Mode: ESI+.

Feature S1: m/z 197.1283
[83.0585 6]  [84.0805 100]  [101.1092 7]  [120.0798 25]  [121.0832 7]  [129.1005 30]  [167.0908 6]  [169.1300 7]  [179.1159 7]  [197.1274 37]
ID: Composition C10H17N2O2+; not identified further. May be an in-source fragment. RT = 1.3 min.
Annotated peaks: 84.0805 C5H10N+; 179.1159 C10H15N2O+ loss of H2O; 197.1274 C10H17N2O2+ precursor

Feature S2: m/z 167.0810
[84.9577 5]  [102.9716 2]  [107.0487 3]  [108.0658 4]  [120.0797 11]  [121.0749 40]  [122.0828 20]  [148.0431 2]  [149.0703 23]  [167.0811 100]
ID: Ion C8H11N2O2+, likely [M+H]+ of C8H10N2O2; structure open. RT = 1.4 min.
Annotated peaks: 107.0487 C7H7O+ loss of CH4N2O; 121.0749 C7H9N2+ loss of CH2O2; 122.0828 C7H10N2+•; 149.0703 C8H9N2O+ loss of H2O; 167.0811 C8H11N2O2+ precursor

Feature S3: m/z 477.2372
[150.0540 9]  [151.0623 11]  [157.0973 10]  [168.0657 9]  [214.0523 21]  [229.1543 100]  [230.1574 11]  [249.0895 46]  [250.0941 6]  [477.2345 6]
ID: Ion C20H37N4O7S+, likely [M+H]+ of C20H36N4O7S; structure open. Likely class: Polypeptides. RT = 1.4 min.
Structure candidates for C20H36N4O7S [M+H]+, most likely first: CCC(C)C(NC(=O)C1CCCN1C(=O)C(CCS(C)=O)NC(=O)C(N)C(C)O)C(=O)O (in silico): 0.08; CC(C)CC(NC(=O)C1CCCN1C(=O)C(CCS(C)=O)NC(=O)C(N)C(C)O)C(=O)O (in silico): 0.03; other: 0.89
Annotated peaks: 150.0540 C8H8NO2+; 151.0623 C8H9NO2+•; 157.0973 C7H13N2O2+; 168.0657 C8H10NO3+; 214.0523 C9H12NO3S+; 229.1543 C11H21N2O3+; 477.2345 C20H37N4O7S+ precursor

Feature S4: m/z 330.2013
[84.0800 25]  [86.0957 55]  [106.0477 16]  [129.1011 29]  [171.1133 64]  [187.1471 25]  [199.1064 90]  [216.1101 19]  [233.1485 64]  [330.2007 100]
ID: Ion C15H28N3O5+, likely [M+H]+ of C15H27N3O5; structure open. RT = 1.4 min.
Annotated peaks: 84.0800 C5H10N+; 86.0957 C5H12N+; 171.1133 C8H15N2O2+; 187.1471 C14H19+; 199.1064 C9H15N2O3+; 233.1485 C10H21N2O4+ loss of C5H7NO; 330.2007 C15H28N3O5+ precursor

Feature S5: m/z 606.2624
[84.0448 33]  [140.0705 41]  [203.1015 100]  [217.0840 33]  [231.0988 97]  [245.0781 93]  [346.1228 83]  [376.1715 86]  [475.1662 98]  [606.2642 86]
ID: Ion C24H40N5O13+, likely [M+H]+ of C24H39N5O13; structure open. RT = 1.6 min.
Structure candidates for C24H39N5O13 [M+H]+, most likely first: CCC(C)C(NC(=O)C(CCC(=O)O)NC(=O)C(CC(=O)O)NC(=O)C(CCC(=O)O)NC(=O)C(N)C(C)O)C(=O)O (in silico): 0.06; CC(C)CC(NC(=O)C(CCC(=O)O)NC(=O)C(CC(=O)O)NC(=O)C(CCC(=O)O)NC(=O)C(N)C(C)O)C(=O)O (in silico): 0.04; other: 0.90
Annotated peaks: 84.0448 C4H6NO+; 140.0705 C7H10NO2+; 203.1015 C8H15N2O4+; 231.0988 C12H13N3O2+•; 346.1228 C13H20N3O8+; 606.2642 C24H40N5O13+ precursor

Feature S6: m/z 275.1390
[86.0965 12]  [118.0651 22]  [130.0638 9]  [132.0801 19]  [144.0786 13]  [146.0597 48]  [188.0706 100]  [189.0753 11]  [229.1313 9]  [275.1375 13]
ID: Ion C15H19N2O3+, likely [M+H]+ of C15H18N2O3; structure open. RT = 1.6 min.
Structure candidates for C15H18N2O3 [M+H]+, most likely first: CC(=O)C(C)NC(Cc1c[nH]c2ccccc12)C(=O)O (in silico): 0.09; 3-(1H-indol-3-yl)-2-(2-methylpropanamido)propanoic acid, CC(C)C(=O)NC(Cc1c[nH]c2ccccc12)C(=O)O: 0.08; other: 0.83
Annotated peaks: 86.0965 C5H12N+; 118.0651 C8H8N+; 130.0638 C9H8N+; 132.0801 C9H10N+; 146.0597 C9H8NO+; 188.0706 C11H10NO2+ loss of C4H9NO; 229.1313 C14H17N2O+ loss of CH2O2; 275.1375 C15H19N2O3+ precursor

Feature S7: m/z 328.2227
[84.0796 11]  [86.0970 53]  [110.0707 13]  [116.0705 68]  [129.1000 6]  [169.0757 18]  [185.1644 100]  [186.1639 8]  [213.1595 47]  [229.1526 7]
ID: Ion C16H30N3O4+, likely [M+H]+ of C16H29N3O4; structure open. RT = 1.6 min.
Structure candidates for C16H29N3O4 [M+H]+, most likely first: Val-Leu-Pro, CC(C)CC(NC(=O)C(N)C(C)C)C(=O)N1CCCC1C(=O)O: 0.04; Leu-Val-Pro, CC(C)CC(N)C(=O)NC(C(=O)N1CCCC1C(=O)O)C(C)C: 0.04; Val-Ile-Pro, CCC(C)C(NC(=O)C(N)C(C)C)C(=O)N1CCCC1C(=O)O: 0.03; Ile-Val-Pro, CCC(C)C(N)C(=O)NC(C(=O)N1CCCC1C(=O)O)C(C)C: 0.03; other: 0.86
Annotated peaks: 84.0796 C5H10N+; 86.0970 C5H12N+; 110.0707 C5H8N3+; 116.0705 C5H10NO2+; 169.0757 C11H9N2+; 185.1644 C10H21N2O+; 213.1595 C11H21N2O2+; 229.1526 C11H21N2O3+ loss of C5H9NO

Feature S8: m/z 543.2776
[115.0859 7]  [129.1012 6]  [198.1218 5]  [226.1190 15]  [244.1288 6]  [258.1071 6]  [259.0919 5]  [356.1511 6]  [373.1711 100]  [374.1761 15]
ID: Ion C23H39N6O9+, likely [M+H]+ of C23H38N6O9; structure open. RT = 1.7 min.
Structure candidates for C23H38N6O9 [M+H]+, most likely first: CCC(C)C(NC(=O)CN)C(=O)N1CCCC1C(=O)NC(CCC(N)=O)C(=O)NC(CCC(=O)O)C(=O)O (in silico): 0.12; CC(C)CC(NC(=O)CN)C(=O)N1CCCC1C(=O)NC(CCC(N)=O)C(=O)NC(CCC(=O)O)C(=O)O (in silico): 0.09; other: 0.79
Annotated peaks: 115.0859 C5H11N2O+; 226.1190 C10H16N3O3+; 244.1288 C10H18N3O4+; 258.1071 C10H16N3O5+; 373.1711 C15H25N4O7+

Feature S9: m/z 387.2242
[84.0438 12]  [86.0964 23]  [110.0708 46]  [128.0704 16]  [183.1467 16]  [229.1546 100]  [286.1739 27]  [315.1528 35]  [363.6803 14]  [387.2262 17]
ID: Ion C17H31N4O6+, likely [M+H]+ of C17H30N4O6; structure open. RT = 1.7 min.
Structure candidates for C17H30N4O6 [M+H]+, most likely first: CCC(C)C(NC(=O)C1CCCN1C(=O)CNC(=O)C(N)C(C)O)C(=O)O (in silico): 0.08; CC(C)CC(NC(=O)C1CCCN1C(=O)CNC(=O)C(N)C(C)O)C(=O)O (in silico): 0.04; other: 0.88
Annotated peaks: 84.0438 C4H6NO+; 86.0964 C5H12N+; 110.0708 C5H8N3+; 128.0704 C6H10NO2+; 229.1546 C11H21N2O3+; 286.1739 C13H24N3O4+; 315.1528 C14H23N2O6+ loss of C3H8N2; 387.2262 C17H31N4O6+ precursor

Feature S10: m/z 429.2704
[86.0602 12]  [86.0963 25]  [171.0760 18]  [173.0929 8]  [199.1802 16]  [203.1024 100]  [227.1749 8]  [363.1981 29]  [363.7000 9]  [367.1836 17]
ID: Ion C20H37N4O6+, likely [M+H]+ of C20H36N4O6; structure open. RT = 1.7 min.
Annotated peaks: 86.0602 C4H8NO+; 86.0963 C5H12N+; 171.0760 C7H11N2O3+; 199.1802 C11H23N2O+; 203.1024 C8H15N2O4+; 227.1749 C12H23N2O2+

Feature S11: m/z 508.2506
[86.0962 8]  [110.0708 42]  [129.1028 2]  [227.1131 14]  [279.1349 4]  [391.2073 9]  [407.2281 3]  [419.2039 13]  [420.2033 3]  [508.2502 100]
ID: Ion C22H34N7O7+, likely [M+H]+ of C22H33N7O7; structure open. RT = 1.7 min.
Structure candidates for C22H33N7O7 [M+H]+, most likely first: CCC(C)C(NC(=O)CNC(=O)C1CCC(=O)N1)C(=O)NC(Cc1cnc[nH]1)C(=O)NC(C)C(=O)O (in silico): 0.21; other: 0.79
Annotated peaks: 86.0962 C5H12N+; 110.0708 C5H8N3+; 391.2073 C18H27N6O4+; 407.2281 C20H31N4O5+; 419.2039 C19H27N6O5+ loss of C3H7NO2; 508.2502 C22H34N7O7+ precursor

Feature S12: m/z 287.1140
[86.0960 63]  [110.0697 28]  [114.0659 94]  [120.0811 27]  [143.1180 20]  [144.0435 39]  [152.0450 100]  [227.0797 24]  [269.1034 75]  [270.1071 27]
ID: Ion C14H15N4O3+, likely [M+H]+ of C14H14N4O3; structure open. RT = 2.0 min.
Annotated peaks: 110.0697 C5H8N3+; 114.0659 C4H8N3O+; 144.0435 C9H6NO+; 152.0450 C6H6N3O2+; 227.0797 C13H11N2O2+ loss of CH4N2O; 269.1034 C14H13N4O2+ loss of H2O

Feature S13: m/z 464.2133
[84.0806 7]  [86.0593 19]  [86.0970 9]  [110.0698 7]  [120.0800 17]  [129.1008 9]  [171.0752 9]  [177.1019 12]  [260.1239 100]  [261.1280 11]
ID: Ion C21H30N5O7+, likely [M+H]+ of C21H29N5O7; structure open. RT = 2.0 min.
Structure candidates for C21H29N5O7 [M+H]+, most likely first: CC(NC(=O)CNC(=O)C1CC(O)CN1C(=O)C(Cc1ccccc1)NC(=O)CN)C(=O)O (in silico): 0.18; other: 0.82
Annotated peaks: 84.0806 C5H10N+; 86.0593 C4H8NO+; 86.0970 C5H12N+; 110.0698 C5H8N3+; 171.0752 C7H11N2O3+; 177.1019 C10H13N2O+; 260.1239 C10H18N3O5+

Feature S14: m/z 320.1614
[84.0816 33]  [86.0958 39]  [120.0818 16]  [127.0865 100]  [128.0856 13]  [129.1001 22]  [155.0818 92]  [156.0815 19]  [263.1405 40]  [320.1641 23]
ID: Ion C16H22N3O4+, likely [M+H]+ of C16H21N3O4; structure open. RT = 2.1 min.
Structure candidates for C16H21N3O4 [M+H]+, most likely first: Gly-Phe-Pro, NCC(=O)NC(Cc1ccccc1)C(=O)N1CCCC1C(=O)O: 0.09; Gly-Pro-Phe, NCC(=O)N1CCCC1C(=O)NC(Cc1ccccc1)C(=O)O: 0.09; other: 0.82
Annotated peaks: 84.0816 C5H10N+; 86.0958 C5H12N+; 127.0865 C6H11N2O+; 155.0818 C7H11N2O2+; 156.0815 C11H10N+

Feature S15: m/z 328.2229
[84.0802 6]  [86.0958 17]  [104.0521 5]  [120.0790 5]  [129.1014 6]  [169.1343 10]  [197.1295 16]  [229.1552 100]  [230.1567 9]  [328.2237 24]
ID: Ion C16H30N3O4+, likely [M+H]+ of C16H29N3O4; structure open. RT = 2.2 min.
Structure candidates for C16H29N3O4 [M+H]+, most likely first: Diprotin B, CC(C)CC(NC(=O)C1CCCN1C(=O)C(N)C(C)C)C(=O)O: 0.44; CCC(C)C(NC(=O)C1CCCN1C(=O)C(N)C(C)C)C(=O)O: 0.30; other: 0.26
Annotated peaks: 84.0802 C5H10N+; 86.0958 C5H12N+; 169.1343 C9H17N2O+; 229.1552 C11H21N2O3+ loss of C5H9NO; 328.2237 C16H30N3O4+ precursor

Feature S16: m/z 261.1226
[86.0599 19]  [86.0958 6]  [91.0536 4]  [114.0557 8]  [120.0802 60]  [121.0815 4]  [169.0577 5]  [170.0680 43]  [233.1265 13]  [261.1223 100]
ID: Composition C14H17N2O3+; not identified further. RT = 2.3 min.
Annotated peaks: 86.0599 C4H8NO+; 86.0958 C5H12N+; 91.0536 C7H7+; 114.0557 C5H8NO2+; 170.0680 C7H10N2O3+•; 233.1265 C13H17N2O2+ loss of CO; 261.1223 C14H17N2O3+ precursor

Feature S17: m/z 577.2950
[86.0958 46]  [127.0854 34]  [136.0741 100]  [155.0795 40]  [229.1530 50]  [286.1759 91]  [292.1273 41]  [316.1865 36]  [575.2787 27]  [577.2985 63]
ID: Ion C27H41N6O8+, likely [M+H]+ of C27H40N6O8; structure open. RT = 2.4 min.
Annotated peaks: 86.0958 C5H12N+; 127.0854 C6H11N2O+; 155.0795 C5H9N5O+•; 229.1530 C11H21N2O3+; 286.1759 C13H24N3O4+; 292.1273 C14H18N3O4+; 316.1865 C14H26N3O5+; 577.2985 C27H41N6O8+ precursor

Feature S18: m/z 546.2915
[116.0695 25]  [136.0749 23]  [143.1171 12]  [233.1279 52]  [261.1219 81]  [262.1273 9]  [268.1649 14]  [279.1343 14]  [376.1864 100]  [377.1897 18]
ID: Ion C27H40N5O7+, likely [M+H]+ of C27H39N5O7; structure open. RT = 2.4 min.
Structure candidates for C27H39N5O7 [M+H]+, most likely first: CC(N)C(=O)NC(C(=O)N1CCCC1C(=O)NC(Cc1ccc(O)cc1)C(=O)N1CCCC1C(=O)O)C(C)C: 0.09; CCC(C)C(NC(=O)CN)C(=O)N1CCCC1C(=O)NC(Cc1ccc(O)cc1)C(=O)N1CCCC1C(=O)O (in silico): 0.03; other: 0.88
Annotated peaks: 116.0695 C5H10NO2+; 136.0749 C8H10NO+; 143.1171 C7H15N2O+; 233.1279 C13H17N2O2+; 261.1219 C14H17N2O3+; 268.1649 C13H22N3O3+; 279.1343 C14H19N2O4+; 376.1864 C19H26N3O5+

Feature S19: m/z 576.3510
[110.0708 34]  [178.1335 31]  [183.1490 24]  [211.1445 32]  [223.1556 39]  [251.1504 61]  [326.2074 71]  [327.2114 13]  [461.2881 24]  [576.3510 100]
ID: Ion C28H46N7O6+, likely [M+H]+ of C28H45N7O6; structure open. RT = 2.5 min.
Structure candidates for C28H45N7O6 [M+H]+, most likely first: CC(C)CC(NC(=O)C1CCCN1C(=O)C(CC(C)C)NC(=O)C(N)Cc1cnc[nH]1)C(=O)N1CCCC1C(=O)O: 0.13; CCC(C)C(NC(=O)C1CCCN1C(=O)C(NC(=O)C(N)Cc1cnc[nH]1)C(C)CC)C(=O)N1CCCC1C(=O)O (in silico): 0.04; CCC(C)C(NC(=O)C(N)Cc1cnc[nH]1)C(=O)N1CCCC1C(=O)NC(CC(C)C)C(=O)N1CCCC1C(=O)O (in silico): 0.03; other: 0.80
Annotated peaks: 110.0708 C5H8N3+; 178.1335 C10H16N3+; 183.1490 C10H19N2O+; 211.1445 C11H19N2O2+; 223.1556 C11H19N4O+; 251.1504 C12H19N4O2+; 576.3510 C28H46N7O6+ precursor

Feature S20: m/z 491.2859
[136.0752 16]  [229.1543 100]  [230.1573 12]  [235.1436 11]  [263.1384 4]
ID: Composition C25H39N4O6+; not identified further. RT = 2.5 min.
Annotated peaks: 136.0752 C8H10NO+; 229.1543 C11H21N2O3+; 235.1436 C13H19N2O2+; 263.1384 C14H19N2O3+

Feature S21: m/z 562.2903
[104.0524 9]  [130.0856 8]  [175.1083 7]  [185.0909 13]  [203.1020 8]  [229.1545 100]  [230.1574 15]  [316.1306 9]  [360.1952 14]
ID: Ion C24H44N5O8S+, likely [M+H]+ of C24H43N5O8S; structure open. RT = 2.5 min.
Annotated peaks: 104.0524 C4H10NS+; 130.0856 C6H12NO2+; 175.1083 C7H15N2O3+; 185.0909 C8H13N2O3+; 203.1020 C8H15N2O4+; 229.1545 C11H21N2O3+; 316.1306 C13H22N3O4S+

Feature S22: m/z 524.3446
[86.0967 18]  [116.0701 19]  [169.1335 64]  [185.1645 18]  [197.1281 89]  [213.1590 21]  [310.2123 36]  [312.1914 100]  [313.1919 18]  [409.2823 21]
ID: Ion C26H46N5O6+, likely [M+H]+ of C26H45N5O6; structure open. Likely class: Polypeptides. RT = 2.5 min.
Structure candidates for C26H45N5O6 [M+H]+, most likely first: CC(C)CC(NC(=O)C(N)C(C)C)C(=O)N1CCCC1C(=O)NC(C(=O)N1CCCC1C(=O)O)C(C)C: 0.45; CCC(C)C(NC(=O)C(N)C(C)C)C(=O)N1CCCC1C(=O)NC(C(=O)N1CCCC1C(=O)O)C(C)C (in silico): 0.05; other: 0.50
Annotated peaks: 86.0967 C5H12N+; 116.0701 C5H10NO2+; 169.1335 C9H17N2O+; 185.1645 C10H21N2O+; 197.1281 C10H17N2O2+; 213.1590 C11H21N2O2+; 310.2123 C16H28N3O3+; 312.1914 C15H26N3O4+

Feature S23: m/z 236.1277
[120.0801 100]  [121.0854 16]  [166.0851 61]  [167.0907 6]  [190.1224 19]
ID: Neutral formula C13H17NO3 ([M+H]+); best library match Phe-C4:0, SMILES CCCC(=O)NC(Cc1ccccc1)C(=O)O. Regioisomers cannot be ruled out by MS2. RT = 2.9 min.
Annotated peaks: 166.0851 C9H12NO2+ from *NC(Cc1ccccc1)C(=O)O; 190.1224 C12H16NO+ loss of CH2O2

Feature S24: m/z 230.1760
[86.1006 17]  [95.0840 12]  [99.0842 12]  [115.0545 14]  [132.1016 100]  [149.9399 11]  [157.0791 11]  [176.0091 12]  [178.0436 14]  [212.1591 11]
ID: Ion C12H24NO3+, likely [M+H]+ of C12H23NO3; structure open. RT = 3.2 min.
Annotated peaks: 95.0840 C7H11+; 115.0545 C9H7+; 132.1016 C6H14NO2+ loss of C6H10O

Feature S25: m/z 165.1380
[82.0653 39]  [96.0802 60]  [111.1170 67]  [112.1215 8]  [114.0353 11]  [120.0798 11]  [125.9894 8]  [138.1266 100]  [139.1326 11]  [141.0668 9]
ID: Ion C10H17N2+, likely [M+H]+ of C10H16N2; structure open. RT = 3.3 min.
Structure candidates for C10H16N2 [M+H]+, most likely first: 2,5-diisocyano-2,5-dimethylhexane, [C-]#[N+]C(C)(C)CCC(C)(C)[N+]#[C-]: 0.30; 1,8-diisocyanooctane, [C-]#[N+]CCCCCCCC[N+]#[C-]: 0.15; 2,2,5,5-tetramethylhexanedinitrile, CC(C)(C#N)CCC(C)(C)C#N: 0.11; 2,5-diisocyano-2,4-dimethylhexane, [C-]#[N+]C(C)C(C)CC(C)(C)[N+]#[C-]: 0.05; other: 0.39
Annotated peaks: 82.0653 C5H8N+ loss of C5H9N; 96.0802 C6H10N+ loss of C4H7N; 111.1170 C8H15+ loss of C2H2N2; 138.1266 C9H16N+ loss of HCN

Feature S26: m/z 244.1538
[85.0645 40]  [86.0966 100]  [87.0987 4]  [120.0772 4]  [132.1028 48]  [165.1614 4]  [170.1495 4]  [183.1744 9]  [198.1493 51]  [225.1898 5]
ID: Composition C12H22NO4+; not identified further. Likely class: Carboxylic acids and derivatives. RT = 3.4 min.
Annotated peaks: 85.0645 C5H9O+; 86.0966 C5H12N+; 198.1493 C11H20NO2+ loss of CH2O2

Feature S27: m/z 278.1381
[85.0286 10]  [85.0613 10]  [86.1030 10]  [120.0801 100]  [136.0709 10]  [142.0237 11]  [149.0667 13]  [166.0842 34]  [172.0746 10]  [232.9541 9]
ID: Ion C15H20NO4+, likely [M+H]+ of C15H19NO4; structure open. Likely class: Carboxylic acids and derivatives. RT = 3.4 min.
Annotated peaks: 85.0286 C4H5O2+; 172.0746 C11H10NO+

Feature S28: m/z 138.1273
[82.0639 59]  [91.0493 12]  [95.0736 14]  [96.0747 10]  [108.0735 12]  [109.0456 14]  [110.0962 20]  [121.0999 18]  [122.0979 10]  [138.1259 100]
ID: Composition C9H16N+; not identified further. May be an in-source fragment. RT = 3.5 min.
Annotated peaks: 82.0639 C5H8N+ loss of C4H8; 110.0962 C7H12N+ loss of C2H4; 121.0999 C9H13+ loss of NH3; 138.1259 C9H16N+ precursor

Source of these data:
Species named by the depositors: Homo sapiens
Mass spectrometer: maXis
Sample metadata: setting: aerobic; medium: reinforced clostridial medium; extract: SPE, 100% methanol elution; material: culture supernatant; method: C18 reverse phase, positive ESI, maXis Impact HD; strain: Staphylococcus epidermidis W23144
Dataset: HMP cultures full set
